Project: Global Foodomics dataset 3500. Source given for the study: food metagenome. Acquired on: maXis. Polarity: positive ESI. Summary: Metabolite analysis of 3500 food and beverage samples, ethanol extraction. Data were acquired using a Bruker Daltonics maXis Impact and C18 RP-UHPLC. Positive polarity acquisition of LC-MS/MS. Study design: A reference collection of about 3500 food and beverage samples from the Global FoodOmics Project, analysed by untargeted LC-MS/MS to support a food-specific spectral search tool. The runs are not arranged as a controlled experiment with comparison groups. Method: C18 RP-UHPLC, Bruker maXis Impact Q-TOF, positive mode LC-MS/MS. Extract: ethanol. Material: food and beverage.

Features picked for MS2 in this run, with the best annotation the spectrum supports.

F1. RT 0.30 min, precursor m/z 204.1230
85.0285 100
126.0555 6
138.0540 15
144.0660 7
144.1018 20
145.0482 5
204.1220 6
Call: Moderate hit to Acetylcarnitine, CC(=O)OC(CC(=O)O)C[N+](C)(C)C; C9H18NO4 as [M]+. The formula is firmer than the structure.
Annotated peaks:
  85.0285 C4H5O2+ (C5H13NO2 lost)
  144.1018 C7H14NO2+ (C2H4O2 lost)
  204.1220 precursor

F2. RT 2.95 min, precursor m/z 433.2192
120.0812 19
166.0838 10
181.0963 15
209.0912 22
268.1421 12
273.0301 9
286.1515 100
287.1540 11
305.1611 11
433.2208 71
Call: Ion C20H29N6O5+, likely [M+H]+ of C20H28N6O5; structure open. Class: Polypeptides. Estimated probability 0.97.
Annotated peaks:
  120.0812 C8H10N+
  181.0963 C9H13N2O2+
  209.0912 C10H13N2O3+
  286.1515 C11H20N5O4+ (C9H9NO lost)
  305.1611 C15H21N4O3+ (C5H8N2O2 lost)
  433.2208 precursor
Ranked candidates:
  N=C(N)NCCCC(NC(=O)C1CCC(=O)N1)C(=O)NC(Cc1ccccc1)C(=O)O as [M+H]+ (in silico) (0.14)
  Glu-Arg-Phe, NC(N)=NCCCC(NC(=O)C(N)CCC(=O)O)C(=O)NC(Cc1ccccc1)C(=O)O as [M+H-H2O]+ (0.04)
  other (0.82)

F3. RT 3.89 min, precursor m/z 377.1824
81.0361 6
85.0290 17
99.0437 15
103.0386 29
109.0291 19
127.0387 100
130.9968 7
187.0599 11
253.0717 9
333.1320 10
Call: Composition C17H29O9+; not identified further. Estimated probability 0.93.
Annotated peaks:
  85.0290 C4H5O2+
  99.0437 C5H7O2+
  103.0386 C4H7O3+
  109.0291 C6H5O2+
  127.0387 C6H7O3+
  130.9968 C4H3O5+
  187.0599 C8H11O5+ (C9H18O4 lost)
Ranked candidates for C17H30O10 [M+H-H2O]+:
  CCCC(C)OC1OC(COC(=O)CC(C)(O)CC(=O)O)C(O)C(O)C1O (0.11)
  other (0.89)

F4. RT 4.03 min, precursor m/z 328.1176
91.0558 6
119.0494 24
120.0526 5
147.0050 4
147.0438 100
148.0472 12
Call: Level 2: N-Coumaroyltyrosine | C18H17NO5 | [M+H]+ | c1cc(O)ccc1CC(N=C(O)C=Cc1ccc(O)cc1)C(=O)O Ambiguous: O=C(CCc1ccc(O)cc1)N=C(Cc1ccc(O)cc1)C(=O)O fits too.
Annotated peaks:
  119.0494 C8H7O+
  147.0438 C9H7O2+ (C9H11NO3 lost)

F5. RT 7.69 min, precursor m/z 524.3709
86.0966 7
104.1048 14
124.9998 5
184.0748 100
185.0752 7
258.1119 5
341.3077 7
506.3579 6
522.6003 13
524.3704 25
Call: Composition C26H55NO7P+; not identified further. Estimated probability 1.00.
Annotated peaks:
  86.0966 C5H12N+
  124.9998 C2H6O4P+
  184.0748 C12H10NO+
  524.3704 precursor

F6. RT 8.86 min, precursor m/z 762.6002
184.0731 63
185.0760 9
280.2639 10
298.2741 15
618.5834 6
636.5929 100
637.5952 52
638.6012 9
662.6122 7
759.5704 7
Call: PC 34:0, C42H84NO8P, [M+H]+; phosphatidylcholine by its class-specific fragments. Sum composition; the individual chains are not resolved.
Annotated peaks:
  184.0731 C5H15NO4P+
  280.2639 C18H34NO+
  298.2741 C18H36NO2+
  618.5834 C40H76NO3+ (C2H9O5P lost)
  636.5929 C40H78NO4+ (C2H7O4P lost)

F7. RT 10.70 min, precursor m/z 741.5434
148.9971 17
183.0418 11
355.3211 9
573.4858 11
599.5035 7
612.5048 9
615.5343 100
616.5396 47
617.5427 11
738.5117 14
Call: Ion C42H78O8P+, likely [M+H]+ of C42H77O8P; structure open. Class: Glycerophospholipids. Estimated probability 0.94.
Annotated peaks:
  183.0418 C5H12O5P+
  355.3211 C22H43O3+
  573.4858 C37H65O4+ (C5H13O4P lost)
  599.5035 C39H67O4+ (C3H11O4P lost)
  615.5343 C40H71O4+ (C2H7O4P lost)
Ranked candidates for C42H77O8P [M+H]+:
  CCC=CCC=CCC=CCCCCCCCC(=O)OC(COC(=O)CCCCCCCCCCCCCCCCCC)COP(=O)(O)OCC (0.30)
  CCCCCC=CCC=CCCCCCCCCCCCC(=O)OC(COC(=O)CCCCCCCC=CCCCCC)COP(=O)(O)OCC (0.05)
  CCC=CCC=CCC=CCCCCCCCC(=O)OCC(COP(=O)(O)OCC)OC(=O)CCCCCCCCCCCCCCCCCC (in silico) (0.03)
  other (0.62)

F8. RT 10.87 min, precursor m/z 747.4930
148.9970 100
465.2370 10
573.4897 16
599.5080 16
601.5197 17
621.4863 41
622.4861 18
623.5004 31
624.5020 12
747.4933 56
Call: Ion C41H73NaO8P+, likely [M+Na]+ of C41H73O8P; structure open. Class: Glycerophospholipids. Estimated probability 0.94.
Annotated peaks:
  148.9970 C2H7NaO4P+
  465.2370 C23H39NaO6P+
  573.4897 C37H65O4+ (C4H8NaO4P lost)
  601.5197 C39H69O4+ (C2H4NaO4P lost)
  623.5004 C39H68NaO4+ (C2H5O4P lost)
  747.4933 precursor
Ranked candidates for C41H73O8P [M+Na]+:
  CCCCCC=CCC=CCCCCCCCC(=O)OCC(COP(=O)(O)OCC)OC(=O)CCCCCCCC=CCC=CCCCCC (0.30)
  CCCC=CCC=CCCCCCCCC(=O)OCC(COP(=O)(O)OCC)OC(=O)CCCCCCCCCC=CCC=CCCCCC (0.07)
  CCCCC=CCC=CCCCCCCCC(=O)OCC(COP(=O)(O)OCC)OC(=O)CCCCCCCC=CCC=CCCCCCC (0.03)
  other (0.60)

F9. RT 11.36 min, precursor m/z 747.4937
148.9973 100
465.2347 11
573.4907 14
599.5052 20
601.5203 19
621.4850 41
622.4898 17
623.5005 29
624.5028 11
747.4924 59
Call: Ion C41H73NaO8P+, likely [M+Na]+ of C41H73O8P; structure open. Class: Glycerophospholipids. Estimated probability 0.94.
Annotated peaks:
  148.9973 C2H7NaO4P+
  599.5052 C39H67O4+ (C2H6NaO4P lost)
  601.5203 C39H69O4+ (C2H4NaO4P lost)
  623.5005 C39H68NaO4+ (C2H5O4P lost)
  747.4924 precursor
Ranked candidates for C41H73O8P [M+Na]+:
  CCCCCC=CCC=CCCCCCCCC(=O)OCC(COP(=O)(O)OCC)OC(=O)CCCCCCCC=CCC=CCCCCC (0.30)
  CCCC=CCC=CCCCCCCCC(=O)OCC(COP(=O)(O)OCC)OC(=O)CCCCCCCCCC=CCC=CCCCCC (0.07)
  CCCCC=CCC=CCCCCCCCC(=O)OCC(COP(=O)(O)OCC)OC(=O)CCCCCCCC=CCC=CCCCCCC (0.03)
  other (0.60)

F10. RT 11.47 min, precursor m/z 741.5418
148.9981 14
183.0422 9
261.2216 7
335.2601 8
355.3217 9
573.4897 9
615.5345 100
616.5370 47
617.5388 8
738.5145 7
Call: Ion C42H78O8P+, likely [M+H]+ of C42H77O8P; structure open. Class: Glycerophospholipids. Estimated probability 0.93.
Annotated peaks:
  183.0422 C5H12O5P+
  261.2216 C18H29O+
  355.3217 C22H43O3+
  573.4897 C37H65O4+ (C5H13O4P lost)
  615.5345 C40H71O4+ (C2H7O4P lost)
Ranked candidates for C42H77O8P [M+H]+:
  CCC=CCC=CCC=CCCCCCCCC(=O)OC(COC(=O)CCCCCCCCCCCCCCCCCC)COP(=O)(O)OCC (0.30)
  CCCCCC=CCC=CCCCCCCCCCCCC(=O)OC(COC(=O)CCCCCCCC=CCCCCC)COP(=O)(O)OCC (0.05)
  CCC=CCC=CCC=CCCCCCCCC(=O)OCC(COP(=O)(O)OCC)OC(=O)CCCCCCCCCCCCCCCCCC (in silico) (0.03)
  other (0.62)

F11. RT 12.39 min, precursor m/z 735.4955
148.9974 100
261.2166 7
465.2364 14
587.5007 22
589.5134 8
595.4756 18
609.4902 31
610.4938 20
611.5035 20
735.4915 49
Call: Ion C40H73NaO8P+, likely [M+Na]+ of C40H73O8P; structure open. Class: Glycerophospholipids. Estimated probability 0.94.
Annotated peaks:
  148.9974 C2H7NaO4P+
  465.2364 C23H39NaO6P+
  735.4915 precursor
Ranked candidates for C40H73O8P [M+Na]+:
  CCC=CCC=CCC=CCCCCCCCC(=O)OC(COC(=O)CCCCCCCCCCCCCCCC)COP(=O)(O)OCC (0.30)
  CCC=CCC=CCC=CCCCCCCCCCC(=O)OC(COC(=O)CCCCCCCCCCCCCC)COP(=O)(O)OCC (0.04)
  CCC=CCC=CCC=CCCCCCCCC(=O)OCC(COP(=O)(O)OCC)OC(=O)CCCCCCCCCCCCCCCC (in silico) (0.03)
  other (0.63)
